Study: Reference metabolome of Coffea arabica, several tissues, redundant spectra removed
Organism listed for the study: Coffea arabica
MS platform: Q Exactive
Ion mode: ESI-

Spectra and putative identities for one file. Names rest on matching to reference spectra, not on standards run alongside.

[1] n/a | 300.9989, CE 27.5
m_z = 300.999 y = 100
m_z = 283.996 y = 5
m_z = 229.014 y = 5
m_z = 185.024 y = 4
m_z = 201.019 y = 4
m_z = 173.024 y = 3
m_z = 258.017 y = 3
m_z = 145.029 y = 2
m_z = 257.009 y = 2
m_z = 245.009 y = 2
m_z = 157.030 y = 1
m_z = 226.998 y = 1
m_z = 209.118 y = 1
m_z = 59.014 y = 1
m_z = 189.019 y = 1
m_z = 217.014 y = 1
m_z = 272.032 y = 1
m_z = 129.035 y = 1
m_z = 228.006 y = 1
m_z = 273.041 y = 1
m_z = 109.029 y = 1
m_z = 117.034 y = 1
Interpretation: Putatively Ellagic acid (C14H6O8, [M-H]-): O=c1oc2c(O)c(O)cc3c(=O)oc4c(O)c(O)cc1c4c23

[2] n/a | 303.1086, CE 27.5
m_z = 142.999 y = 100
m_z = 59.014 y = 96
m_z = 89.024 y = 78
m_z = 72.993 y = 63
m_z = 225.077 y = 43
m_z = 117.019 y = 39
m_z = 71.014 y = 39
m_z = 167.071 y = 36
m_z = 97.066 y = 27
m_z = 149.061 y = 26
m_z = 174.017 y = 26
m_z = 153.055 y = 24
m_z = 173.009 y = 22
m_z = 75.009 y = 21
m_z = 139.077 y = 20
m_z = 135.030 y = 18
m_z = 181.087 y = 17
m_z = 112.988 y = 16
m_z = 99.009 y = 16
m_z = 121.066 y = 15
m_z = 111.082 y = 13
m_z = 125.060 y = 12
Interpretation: Ion formula C13H19O8-; adduct and structure open. (p = 0.98).
Peak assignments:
59.014 C2H3O2-
71.014 C3H3O2-
72.993 C2HO3-
75.009 C2H3O3-
89.024 C3H5O3-
97.066 C6H9O-
99.009 C4H3O3-
111.082 C7H11O-
112.988 C4HO4-
117.019 C4H5O4-
121.066 C8H9O-
125.060 C7H9O2-
135.030 C4H7O5-
139.077 C8H11O2-
142.999 C5H3O5-
149.061 C9H9O2-
153.055 C8H9O3-
167.071 C9H11O3-
173.009 C6H5O6-
174.017 C6H6O6-•
181.087 C10H13O3-
225.077 C11H13O5- (loss of C2H6O3)

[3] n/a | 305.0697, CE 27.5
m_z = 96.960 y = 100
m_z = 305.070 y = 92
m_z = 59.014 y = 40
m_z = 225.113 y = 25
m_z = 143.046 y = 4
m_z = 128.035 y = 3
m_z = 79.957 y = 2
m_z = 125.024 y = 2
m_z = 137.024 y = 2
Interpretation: Ion C12H17O7S-, likely [M-H]- of C12H18O7S; structure open. (p = 0.99).
Peak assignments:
59.014 C2H3O2-
96.960 HO4S-
225.113 C12H17O4- (loss of SO3)
305.070 C12H17O7S- (precursor)
Chance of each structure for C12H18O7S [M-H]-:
Sulfo jasmonate, O=C(O)CC1CCC(=O)C1CC=CCCOS(=O)(=O)O: 30%
CC(C=CCC1C(=O)CCC1CC(=O)O)OS(=O)(=O)O: 7%
other: 63%

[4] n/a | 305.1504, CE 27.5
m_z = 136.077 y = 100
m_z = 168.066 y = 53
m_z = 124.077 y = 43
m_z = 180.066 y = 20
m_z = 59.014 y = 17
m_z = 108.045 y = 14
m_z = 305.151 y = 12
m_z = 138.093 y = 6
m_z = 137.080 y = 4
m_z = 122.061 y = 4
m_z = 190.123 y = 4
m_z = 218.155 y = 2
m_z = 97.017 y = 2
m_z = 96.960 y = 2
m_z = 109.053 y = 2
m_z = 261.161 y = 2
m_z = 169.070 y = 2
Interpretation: Ion formula C16H21N2O4-; adduct and structure open. (p = 0.91).
Peak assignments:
59.014 C2H3O2-
108.045 C6H6NO-
124.077 C7H10NO-
136.077 C8H10NO-
138.093 C8H12NO-
168.066 C8H10NO3-
180.066 C9H10NO3-
305.151 C16H21N2O4- (precursor)

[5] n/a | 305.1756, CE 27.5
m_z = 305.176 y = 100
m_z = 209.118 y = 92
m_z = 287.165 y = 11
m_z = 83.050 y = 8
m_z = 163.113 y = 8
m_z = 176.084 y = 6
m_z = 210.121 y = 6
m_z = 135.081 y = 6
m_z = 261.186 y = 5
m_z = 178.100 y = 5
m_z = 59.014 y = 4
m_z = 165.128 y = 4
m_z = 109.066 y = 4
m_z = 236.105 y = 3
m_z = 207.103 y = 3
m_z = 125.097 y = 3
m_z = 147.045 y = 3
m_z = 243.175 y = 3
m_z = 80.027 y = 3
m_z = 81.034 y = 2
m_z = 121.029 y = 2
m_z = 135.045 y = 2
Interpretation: Ion C18H25O4-, likely [M-H]- of C18H26O4; structure open. (p = 0.99).
Peak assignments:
59.014 C2H3O2-
83.050 C5H7O-
135.081 C9H11O-
163.113 C11H15O-
165.128 C11H17O-
209.118 C12H17O3- (loss of C6H8O)
261.186 C17H25O2- (loss of CO2)
287.165 C18H23O3- (loss of H2O)
305.176 C18H25O4- (precursor)

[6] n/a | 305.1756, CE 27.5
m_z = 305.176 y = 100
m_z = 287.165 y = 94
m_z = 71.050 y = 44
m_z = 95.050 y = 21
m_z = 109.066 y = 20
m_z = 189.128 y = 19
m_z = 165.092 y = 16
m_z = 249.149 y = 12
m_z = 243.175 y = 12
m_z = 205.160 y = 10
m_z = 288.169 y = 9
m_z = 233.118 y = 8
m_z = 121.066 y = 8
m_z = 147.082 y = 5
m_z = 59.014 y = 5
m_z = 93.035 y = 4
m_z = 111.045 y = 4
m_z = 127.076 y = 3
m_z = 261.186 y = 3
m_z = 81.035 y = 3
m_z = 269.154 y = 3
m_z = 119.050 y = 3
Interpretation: Ion C18H25O4-, likely [M-H]- of C18H26O4; structure open. (p = 0.99).
Peak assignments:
59.014 C2H3O2-
71.050 C4H7O-
93.035 C6H5O-
95.050 C6H7O-
109.066 C7H9O-
121.066 C8H9O-
147.082 C10H11O-
165.092 C10H13O2-
189.128 C13H17O-
205.160 C14H21O-
233.118 C14H17O3- (loss of C4H8O)
243.175 C17H23O- (loss of CH2O3)
287.165 C18H23O3- (loss of H2O)
305.176 C18H25O4- (precursor)
Chance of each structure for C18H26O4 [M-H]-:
CCC(O)C=CC1C(=O)C=CC1CC=CCCCCC(=O)O: 9%
CCC(=O)C=CC1=C(CCCCCCCC(=O)O)C(=O)CC1 (in silico): 5%
other: 86%

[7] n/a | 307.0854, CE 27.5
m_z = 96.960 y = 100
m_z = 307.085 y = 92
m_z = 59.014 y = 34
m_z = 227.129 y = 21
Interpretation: Ion formula C12H19O7S-; adduct and structure open. (p = 0.98).
Peak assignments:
59.014 C2H3O2-
96.960 HO4S-
227.129 C12H19O4- (loss of SO3)
307.085 C12H19O7S- (precursor)

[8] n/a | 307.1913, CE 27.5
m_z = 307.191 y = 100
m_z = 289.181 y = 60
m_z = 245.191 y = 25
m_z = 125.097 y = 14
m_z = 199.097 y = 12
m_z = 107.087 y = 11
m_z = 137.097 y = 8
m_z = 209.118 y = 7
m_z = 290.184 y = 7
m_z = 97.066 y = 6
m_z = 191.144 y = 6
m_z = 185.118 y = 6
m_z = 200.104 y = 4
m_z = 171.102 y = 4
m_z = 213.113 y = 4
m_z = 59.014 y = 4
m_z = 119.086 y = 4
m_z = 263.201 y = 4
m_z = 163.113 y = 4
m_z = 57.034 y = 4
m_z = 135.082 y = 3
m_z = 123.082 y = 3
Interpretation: Ion formula C18H27O4-; adduct and structure open. (p = 1.00).
Peak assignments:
57.034 C3H5O-
59.014 C2H3O2-
97.066 C6H9O-
107.087 C8H11-
119.086 C9H11-
123.082 C8H11O-
125.097 C8H13O-
135.082 C9H11O-
137.097 C9H13O-
163.113 C11H15O-
171.102 C9H15O3-
185.118 C10H17O3-
191.144 C13H19O-
199.097 C10H15O4-
209.118 C12H17O3- (loss of C6H10O)
245.191 C17H25O- (loss of CH2O3)
289.181 C18H25O3- (loss of H2O)
307.191 C18H27O4- (precursor)

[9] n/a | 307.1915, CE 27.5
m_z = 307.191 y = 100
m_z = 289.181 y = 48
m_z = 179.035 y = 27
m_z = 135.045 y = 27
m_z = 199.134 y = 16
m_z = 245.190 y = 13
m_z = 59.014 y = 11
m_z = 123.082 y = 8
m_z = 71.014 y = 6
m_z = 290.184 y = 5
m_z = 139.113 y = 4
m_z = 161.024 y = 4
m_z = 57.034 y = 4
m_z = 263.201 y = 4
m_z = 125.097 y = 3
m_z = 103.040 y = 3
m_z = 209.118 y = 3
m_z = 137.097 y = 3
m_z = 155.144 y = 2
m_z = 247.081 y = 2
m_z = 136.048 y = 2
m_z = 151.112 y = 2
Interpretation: Ion formula C18H27O4-; adduct and structure open. (p = 1.00).
Peak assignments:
57.034 C3H5O-
59.014 C2H3O2-
71.014 C3H3O2-
103.040 C4H7O3-
123.082 C8H11O-
125.097 C8H13O-
135.045 C8H7O2-
137.097 C9H13O-
139.113 C9H15O-
155.144 C10H19O-
161.024 C9H5O3-
179.035 C9H7O4-
199.134 C11H19O3-
209.118 C12H17O3- (loss of C6H10O)
263.201 C17H27O2- (loss of CO2)
289.181 C18H25O3- (loss of H2O)
307.191 C18H27O4- (precursor)

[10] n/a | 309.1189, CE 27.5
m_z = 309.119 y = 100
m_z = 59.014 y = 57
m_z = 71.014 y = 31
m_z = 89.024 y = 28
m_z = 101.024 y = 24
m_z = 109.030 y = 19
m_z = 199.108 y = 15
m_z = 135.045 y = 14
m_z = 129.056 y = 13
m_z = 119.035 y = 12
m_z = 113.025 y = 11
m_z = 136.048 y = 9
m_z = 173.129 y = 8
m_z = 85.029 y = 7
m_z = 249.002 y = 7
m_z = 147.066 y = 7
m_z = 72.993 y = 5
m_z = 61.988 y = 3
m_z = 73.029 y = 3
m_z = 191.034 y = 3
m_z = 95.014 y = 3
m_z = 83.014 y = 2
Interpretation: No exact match. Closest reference: Trehalose, OCC1OC(OC2OC(CO)C(O)C(O)C2O)C(O)C(O)C1O ([M-H]- 341.1089), shifted by -31.9898 (-O2). (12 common, 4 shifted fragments) That gives C12H22O9 ([M-H]-). Treat the relationship as a lead only.
Peak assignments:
59.014 C2H3O2-
71.014 C3H3O2-
72.993 C2HO3-
73.029 C3H5O2-
83.014 C4H3O2-
85.029 C4H5O2-
89.024 C3H5O3-
95.014 C5H3O2-
101.024 C4H5O3-
113.025 C5H5O3-
119.035 C4H7O4-
129.056 C6H9O3-
147.066 C6H11O4-
309.119 C12H21O9- (precursor)

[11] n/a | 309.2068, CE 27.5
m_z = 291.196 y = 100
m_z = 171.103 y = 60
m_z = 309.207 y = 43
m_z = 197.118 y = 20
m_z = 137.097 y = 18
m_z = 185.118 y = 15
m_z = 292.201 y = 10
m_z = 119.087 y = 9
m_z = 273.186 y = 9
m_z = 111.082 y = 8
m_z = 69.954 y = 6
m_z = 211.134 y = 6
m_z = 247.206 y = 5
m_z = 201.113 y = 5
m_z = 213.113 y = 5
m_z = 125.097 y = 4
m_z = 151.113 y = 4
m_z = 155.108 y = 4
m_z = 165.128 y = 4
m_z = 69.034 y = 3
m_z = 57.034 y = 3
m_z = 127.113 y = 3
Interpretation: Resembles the [M-H]- spectrum of FA 18:2;O (m/z 295.2279); the precursor differs by +O -H2. (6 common, 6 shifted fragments) Likely C18H30O4, observed as [M-H]-. Treat the relationship as a lead only.
Peak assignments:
125.097 C8H13O-
127.113 C8H15O-
137.097 C9H13O-
151.113 C10H15O-
155.108 C9H15O2-
171.103 C9H15O3-
185.118 C10H17O3-
273.186 C18H25O2- (loss of 2 H2O)
291.196 C18H27O3- (loss of H2O)
309.207 C18H29O4- (precursor)

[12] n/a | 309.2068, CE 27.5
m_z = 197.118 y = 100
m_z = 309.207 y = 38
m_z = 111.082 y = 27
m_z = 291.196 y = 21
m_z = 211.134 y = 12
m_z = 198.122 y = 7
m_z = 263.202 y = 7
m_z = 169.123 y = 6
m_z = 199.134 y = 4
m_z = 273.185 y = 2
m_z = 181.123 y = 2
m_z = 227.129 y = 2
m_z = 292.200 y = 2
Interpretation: Ion formula C18H29O4-; adduct and structure open. (p = 1.00).
Peak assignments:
111.082 C7H11O-
169.123 C10H17O2-
197.118 C11H17O3-
199.134 C11H19O3-
211.134 C12H19O3- (loss of C6H10O)
263.202 C17H27O2- (loss of CH2O2)
291.196 C18H27O3- (loss of H2O)
309.207 C18H29O4- (precursor)

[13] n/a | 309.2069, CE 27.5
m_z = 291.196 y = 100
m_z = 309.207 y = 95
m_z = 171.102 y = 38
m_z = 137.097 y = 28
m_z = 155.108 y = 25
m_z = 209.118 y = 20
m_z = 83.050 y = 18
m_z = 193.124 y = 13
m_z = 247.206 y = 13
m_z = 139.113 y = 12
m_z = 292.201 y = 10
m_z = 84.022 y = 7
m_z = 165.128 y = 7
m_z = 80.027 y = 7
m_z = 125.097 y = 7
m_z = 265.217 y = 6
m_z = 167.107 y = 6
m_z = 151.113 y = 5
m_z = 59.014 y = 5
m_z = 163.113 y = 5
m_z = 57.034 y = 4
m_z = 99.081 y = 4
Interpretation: Ion formula C18H29O4-; adduct and structure open. (p = 1.00).
Peak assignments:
57.034 C3H5O-
59.014 C2H3O2-
83.050 C5H7O-
99.081 C6H11O-
125.097 C8H13O-
137.097 C9H13O-
139.113 C9H15O-
151.113 C10H15O-
155.108 C9H15O2-
163.113 C11H15O-
165.128 C11H17O-
167.107 C10H15O2-
171.102 C9H15O3-
193.124 C12H17O2-
209.118 C12H17O3-
247.206 C17H27O- (loss of CH2O3)
265.217 C17H29O2- (loss of CO2)
291.196 C18H27O3- (loss of H2O)
309.207 C18H29O4- (precursor)

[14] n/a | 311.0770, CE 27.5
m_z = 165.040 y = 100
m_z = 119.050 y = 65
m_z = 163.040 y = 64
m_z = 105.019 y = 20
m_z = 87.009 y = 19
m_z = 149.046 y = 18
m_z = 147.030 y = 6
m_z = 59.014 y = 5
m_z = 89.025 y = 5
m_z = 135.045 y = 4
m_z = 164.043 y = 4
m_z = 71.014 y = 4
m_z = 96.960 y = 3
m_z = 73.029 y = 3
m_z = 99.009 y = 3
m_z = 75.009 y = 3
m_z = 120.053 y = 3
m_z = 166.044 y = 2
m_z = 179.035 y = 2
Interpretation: Ion C14H15O8-, likely [M-H]- of C14H16O8; structure open. (p = 0.99).
Peak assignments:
59.014 C2H3O2-
87.009 C3H3O3-
89.025 C3H5O3-
105.019 C3H5O4-
119.050 C8H7O-
135.045 C8H7O2-
147.030 C5H7O5-
149.046 C5H9O5-
163.040 C9H7O3-
165.040 C5H9O6-

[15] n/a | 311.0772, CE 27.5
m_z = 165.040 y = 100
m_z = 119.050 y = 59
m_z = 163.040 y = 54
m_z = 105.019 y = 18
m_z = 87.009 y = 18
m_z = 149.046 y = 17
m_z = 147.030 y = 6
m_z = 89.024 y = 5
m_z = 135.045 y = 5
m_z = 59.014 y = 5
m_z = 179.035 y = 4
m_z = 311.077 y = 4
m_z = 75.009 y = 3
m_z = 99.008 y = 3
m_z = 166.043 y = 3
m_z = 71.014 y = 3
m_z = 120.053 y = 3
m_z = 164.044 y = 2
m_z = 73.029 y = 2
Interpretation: Ion C14H15O8-, likely [M-H]- of C14H16O8; structure open. Likely class: Cinnamic acids and derivatives. (p = 0.99).
Peak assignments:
59.014 C2H3O2-
87.009 C3H3O3-
89.024 C3H5O3-
105.019 C3H5O4-
119.050 C8H7O-
135.045 C8H7O2-
147.030 C5H7O5-
149.046 C5H9O5-
163.040 C9H7O3-
165.040 C5H9O6-
179.035 C9H7O4-
311.077 C14H15O8- (precursor)

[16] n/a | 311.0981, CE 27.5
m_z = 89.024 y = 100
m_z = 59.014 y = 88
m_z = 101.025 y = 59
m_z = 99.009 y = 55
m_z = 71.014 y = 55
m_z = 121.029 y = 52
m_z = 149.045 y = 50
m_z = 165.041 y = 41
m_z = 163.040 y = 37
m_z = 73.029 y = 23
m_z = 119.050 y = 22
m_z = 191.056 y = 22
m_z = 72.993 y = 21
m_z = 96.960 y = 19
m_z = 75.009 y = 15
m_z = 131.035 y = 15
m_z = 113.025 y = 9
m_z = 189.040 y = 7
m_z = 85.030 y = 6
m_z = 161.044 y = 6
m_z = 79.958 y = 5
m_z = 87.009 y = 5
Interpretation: Ion C11H19O10-, likely [M-H]- of C11H20O10; structure open. (p = 0.92).
Peak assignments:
59.014 C2H3O2-
71.014 C3H3O2-
72.993 C2HO3-
73.029 C3H5O2-
75.009 C2H3O3-
85.030 C4H5O2-
87.009 C3H3O3-
89.024 C3H5O3-
99.009 C4H3O3-
101.025 C4H5O3-
113.025 C5H5O3-
119.050 C8H7O-
121.029 C7H5O2-
131.035 C5H7O4-
149.045 C5H9O5-
163.040 C9H7O3-
165.041 C5H9O6-
191.056 C7H11O6-
Chance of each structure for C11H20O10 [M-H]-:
OCC1(O)COC(OCC2OC(O)C(O)C(O)C2O)C1O: 10%
other: 90%

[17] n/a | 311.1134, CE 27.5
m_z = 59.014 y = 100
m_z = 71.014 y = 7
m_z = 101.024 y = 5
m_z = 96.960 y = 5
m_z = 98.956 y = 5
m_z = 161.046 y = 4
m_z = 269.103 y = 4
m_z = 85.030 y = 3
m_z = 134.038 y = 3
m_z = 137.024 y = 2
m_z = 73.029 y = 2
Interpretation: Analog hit: Salidroside | OCC1OC(OCCc2ccc(O)cc2)C(O)C(O)C1O | [M-H]- | delta +12.0000 | +C. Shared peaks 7, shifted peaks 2. So [M-H]- of C15H20O7. Treat the relationship as a lead only.
Peak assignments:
59.014 C2H3O2-
71.014 C3H3O2-
73.029 C3H5O2-
85.030 C4H5O2-
101.024 C4H5O3-
137.024 C7H5O3-

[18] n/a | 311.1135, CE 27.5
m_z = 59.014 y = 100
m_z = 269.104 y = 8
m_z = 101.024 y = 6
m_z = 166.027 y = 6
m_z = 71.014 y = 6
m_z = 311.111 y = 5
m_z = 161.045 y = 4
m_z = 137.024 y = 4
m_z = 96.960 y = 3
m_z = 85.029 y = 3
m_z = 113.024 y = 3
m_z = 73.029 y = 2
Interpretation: Ion C15H19O7-, likely [M-H]- of C15H20O7; structure open. (p = 0.97).
Peak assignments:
59.014 C2H3O2-
71.014 C3H3O2-
101.024 C4H5O3-
161.045 C6H9O5-
269.104 C13H17O6- (loss of C2H2O)
311.111 C15H19O7- (precursor)
Chance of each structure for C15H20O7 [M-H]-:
CC(=O)OCC1OC(OCc2ccccc2)C(O)C(O)C1O: 20%
other: 80%

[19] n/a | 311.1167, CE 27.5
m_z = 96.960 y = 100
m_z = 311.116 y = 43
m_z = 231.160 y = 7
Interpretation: Ion C12H23O7S-, likely [M-H]- of C12H24O7S; structure open. (p = 0.99).
Peak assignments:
96.960 HO4S-
231.160 C12H23O4- (loss of SO3)
311.116 C12H23O7S- (precursor)

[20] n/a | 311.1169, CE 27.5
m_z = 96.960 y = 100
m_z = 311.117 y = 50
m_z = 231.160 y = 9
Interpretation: Ion C12H23O7S-, likely [M-H]- of C12H24O7S; structure open. (p = 0.99).
Peak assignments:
96.960 HO4S-
231.160 C12H23O4- (loss of SO3)
311.117 C12H23O7S- (precursor)

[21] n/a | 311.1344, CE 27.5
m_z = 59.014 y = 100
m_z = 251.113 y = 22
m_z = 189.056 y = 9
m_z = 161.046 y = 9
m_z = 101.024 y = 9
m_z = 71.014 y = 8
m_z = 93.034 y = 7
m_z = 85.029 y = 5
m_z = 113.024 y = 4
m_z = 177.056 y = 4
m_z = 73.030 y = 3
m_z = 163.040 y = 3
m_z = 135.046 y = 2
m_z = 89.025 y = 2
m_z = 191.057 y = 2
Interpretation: Ion formula C12H23O9-; adduct and structure open. (p = 1.00).
Peak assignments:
59.014 C2H3O2-
71.014 C3H3O2-
85.029 C4H5O2-
93.034 C6H5O-
101.024 C4H5O3-
161.046 C6H9O5-
251.113 C10H19O7- (loss of C2H4O2)

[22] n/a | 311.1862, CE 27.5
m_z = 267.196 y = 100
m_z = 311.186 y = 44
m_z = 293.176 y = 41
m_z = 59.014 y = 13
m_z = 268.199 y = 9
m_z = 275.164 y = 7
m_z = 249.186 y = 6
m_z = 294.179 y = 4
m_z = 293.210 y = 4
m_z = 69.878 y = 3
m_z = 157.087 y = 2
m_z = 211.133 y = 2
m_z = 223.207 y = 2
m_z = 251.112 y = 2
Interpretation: Ion C17H27O5-, likely [M-H]- of C17H28O5; structure open. (p = 0.97).
Peak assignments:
59.014 C2H3O2-
249.186 C16H25O2- (loss of CH2O3)
267.196 C16H27O3- (loss of CO2)
293.176 C17H25O4- (loss of H2O)
311.186 C17H27O5- (precursor)
Chance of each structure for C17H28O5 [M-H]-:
11-(2-hydroxy-3,4-dimethyl-5-oxofuran-2-yl)undecanoic acid, CC1=C(C)C(O)(CCCCCCCCCCC(=O)O)OC1=O: 35%
other: 65%

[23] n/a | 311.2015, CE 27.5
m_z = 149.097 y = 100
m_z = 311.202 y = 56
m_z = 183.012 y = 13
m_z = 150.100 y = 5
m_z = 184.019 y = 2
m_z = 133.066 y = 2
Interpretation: Ion C21H27O2-, likely [M-H]- of C21H28O2; structure open. (p = 1.00).
Peak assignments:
149.097 C10H13O-
311.202 C21H27O2- (precursor)
Chance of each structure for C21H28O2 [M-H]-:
4-tert-butyl-2-[(5-tert-butyl-2-hydroxyphenyl)methyl]phenol, CC(C)(C)c1ccc(O)c(Cc2cc(C(C)(C)C)ccc2O)c1: 13%
Cc1ccc(C(C)C)c(O)c1Cc1c(C)ccc(C(C)C)c1O: 9%
2-tert-butyl-6-[(3-tert-butyl-2-hydroxyphenyl)methyl]phenol, CC(C)(C)c1cccc(Cc2cccc(C(C)(C)C)c2O)c1O: 5%
4-butan-2-yl-2-[(5-butan-2-yl-2-hydroxyphenyl)methyl]phenol, CCC(C)c1ccc(O)c(Cc2cc(C(C)CC)ccc2O)c1: 4%
Cc1cc(Cc2cc(C)c(C(C)C)cc2O)c(O)cc1C(C)C: 3%
other: 66%

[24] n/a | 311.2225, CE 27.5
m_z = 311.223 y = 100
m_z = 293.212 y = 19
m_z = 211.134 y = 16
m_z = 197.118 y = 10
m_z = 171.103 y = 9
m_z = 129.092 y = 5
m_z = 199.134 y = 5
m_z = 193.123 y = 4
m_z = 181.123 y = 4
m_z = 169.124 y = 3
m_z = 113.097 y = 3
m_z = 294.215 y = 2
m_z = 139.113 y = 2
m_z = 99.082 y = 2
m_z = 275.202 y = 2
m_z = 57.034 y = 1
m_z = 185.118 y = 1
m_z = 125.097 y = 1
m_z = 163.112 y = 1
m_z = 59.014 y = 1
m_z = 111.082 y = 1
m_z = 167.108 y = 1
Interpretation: Ion formula C18H31O4-; adduct and structure open. (p = 1.00).
Peak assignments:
57.034 C3H5O-
59.014 C2H3O2-
99.082 C6H11O-
111.082 C7H11O-
113.097 C7H13O-
125.097 C8H13O-
129.092 C7H13O2-
139.113 C9H15O-
167.108 C10H15O2-
169.124 C10H17O2-
171.103 C9H15O3-
181.123 C11H17O2-
185.118 C10H17O3-
197.118 C11H17O3-
199.134 C11H19O3-
211.134 C12H19O3-
275.202 C18H27O2- (loss of 2 H2O)
293.212 C18H29O3- (loss of H2O)
311.223 C18H31O4- (precursor)

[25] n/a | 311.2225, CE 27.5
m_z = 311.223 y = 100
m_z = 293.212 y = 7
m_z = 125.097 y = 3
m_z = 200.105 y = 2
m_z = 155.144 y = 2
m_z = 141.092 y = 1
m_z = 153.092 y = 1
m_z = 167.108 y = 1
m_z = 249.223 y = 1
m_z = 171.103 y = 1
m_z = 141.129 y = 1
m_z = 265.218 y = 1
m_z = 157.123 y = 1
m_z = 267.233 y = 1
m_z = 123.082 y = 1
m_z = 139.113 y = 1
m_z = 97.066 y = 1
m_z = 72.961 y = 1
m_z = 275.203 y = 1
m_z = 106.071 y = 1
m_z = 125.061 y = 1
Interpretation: Ion formula C18H31O4-; adduct and structure open. Likely class: Fatty Acyls. (p = 1.00).
Peak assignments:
97.066 C6H9O-
123.082 C8H11O-
125.061 C7H9O2-
125.097 C8H13O-
139.113 C9H15O-
141.092 C8H13O2-
141.129 C9H17O-
153.092 C9H13O2-
155.144 C10H19O-
157.123 C9H17O2-
167.108 C10H15O2-
171.103 C9H15O3-
249.223 C17H29O- (loss of CH2O3)
265.218 C17H29O2- (loss of CH2O2)
267.233 C17H31O2- (loss of CO2)
293.212 C18H29O3- (loss of H2O)
311.223 C18H31O4- (precursor)
